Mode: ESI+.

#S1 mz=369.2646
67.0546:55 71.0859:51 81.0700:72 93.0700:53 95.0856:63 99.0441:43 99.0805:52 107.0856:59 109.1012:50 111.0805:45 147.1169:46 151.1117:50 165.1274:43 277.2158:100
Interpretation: Best ion formula, uncertain: C21H37O5+. Confidence 0.80. RT = 2.8 min.
Peaks:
- 67.0546 = C5H7+
- 71.0859 = C5H11+
- 81.0700 = C6H9+
- 93.0700 = C7H9+
- 95.0856 = C7H11+
- 99.0441 = C5H7O2+
- 99.0805 = C6H11O+
- 107.0856 = C8H11+
- 109.1012 = C8H13+
- 111.0805 = C7H11O+
- 147.1169 = C11H15+
- 151.1117 = C10H15O+
- 165.1274 = C11H17O+
- 277.2158 = C18H29O2+ loss of C3H8O3

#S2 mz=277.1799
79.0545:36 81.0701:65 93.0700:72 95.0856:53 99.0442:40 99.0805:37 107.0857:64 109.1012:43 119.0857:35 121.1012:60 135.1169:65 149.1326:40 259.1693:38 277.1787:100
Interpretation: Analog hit: FA 18:3;O2 | [M+H-H2O]+ | delta -16.0313 | -CH4. 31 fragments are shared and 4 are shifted. That gives C17H25O3+. Treat the relationship as a lead only. RT = 3.2 min.
Peaks:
- 79.0545 = C6H7+ loss of C11H18O3
- 81.0701 = C6H9+ loss of C11H16O3
- 93.0700 = C7H9+ loss of C10H16O3
- 95.0856 = C7H11+ loss of C10H14O3
- 107.0857 = C8H11+ loss of C9H14O3
- 109.1012 = C8H13+ loss of C9H12O3
- 119.0857 = C9H11+ loss of C8H14O3
- 121.1012 = C9H13+ loss of C8H12O3
- 135.1169 = C10H15+ loss of C7H10O3
- 259.1693 = C17H23O2+ loss of H2O
- 277.1787 = C17H25O3+ precursor

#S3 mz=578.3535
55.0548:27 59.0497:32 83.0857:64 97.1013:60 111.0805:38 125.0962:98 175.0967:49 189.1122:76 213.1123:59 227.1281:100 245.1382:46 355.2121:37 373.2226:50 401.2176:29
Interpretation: Composition C28H52NO11+; not identified further. Class: Glycerolipids. Confidence 0.99. RT = 3.5 min.
Peaks:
- 55.0548 = C4H7+
- 59.0497 = C3H7O+
- 83.0857 = C6H11+
- 97.1013 = C7H13+
- 111.0805 = C7H11O+
- 125.0962 = C8H13O+
- 175.0967 = C8H15O4+
- 189.1122 = C9H17O4+
- 213.1123 = C11H17O4+
- 227.1281 = C12H19O4+
- 245.1382 = C12H21O5+
- 355.2121 = C19H31O6+
- 373.2226 = C19H33O7+
- 401.2176 = C20H33O8+ loss of C8H19NO3

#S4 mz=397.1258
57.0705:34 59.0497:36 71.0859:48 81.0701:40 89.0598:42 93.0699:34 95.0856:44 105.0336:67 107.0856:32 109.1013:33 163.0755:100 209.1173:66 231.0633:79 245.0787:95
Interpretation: Composition C20H22NaO7+; not identified further. Another ion of the same compound would help confirm this. Confidence 0.93. RT = 4.0 min.
Peaks:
- 57.0705 = C4H9+
- 59.0497 = C3H7O+
- 71.0859 = C5H11+
- 81.0701 = C6H9+
- 89.0598 = C4H9O2+
- 93.0699 = C7H9+
- 95.0856 = C7H11+
- 105.0336 = C7H5O+
- 107.0856 = C8H11+
- 109.1013 = C8H13+
- 163.0755 = C10H11O2+
- 209.1173 = C12H17O3+ loss of C8H5NaO4
- 231.0633 = C11H12NaO4+ loss of C9H10O3
- 245.0787 = C12H14NaO4+ loss of C8H8O3

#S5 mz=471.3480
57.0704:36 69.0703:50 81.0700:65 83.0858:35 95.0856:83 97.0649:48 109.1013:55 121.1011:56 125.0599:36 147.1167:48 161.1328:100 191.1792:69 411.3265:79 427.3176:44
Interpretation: Composition C30H47O4+; not identified further. Class: Prenol lipids. Confidence 0.98. RT = 5.1 min.
Peaks:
- 57.0704 = C4H9+
- 69.0703 = C5H9+
- 81.0700 = C6H9+
- 83.0858 = C6H11+
- 95.0856 = C7H11+
- 97.0649 = C6H9O+
- 109.1013 = C8H13+
- 121.1011 = C9H13+
- 125.0599 = C7H9O2+
- 147.1167 = C11H15+
- 161.1328 = C12H17+
- 191.1792 = C14H23+
- 411.3265 = C28H43O2+ loss of C2H4O2

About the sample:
Organism or sample type: Homo sapiens
Instrument: Q Exactive
Study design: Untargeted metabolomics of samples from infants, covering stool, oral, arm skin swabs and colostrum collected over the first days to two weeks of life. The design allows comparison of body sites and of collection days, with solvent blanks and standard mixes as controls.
Run details: method: C18 reverse phase, positive ESI, Q Exactive; material: arm skin swab; extract: ethanol-water (9:1); time: day 1
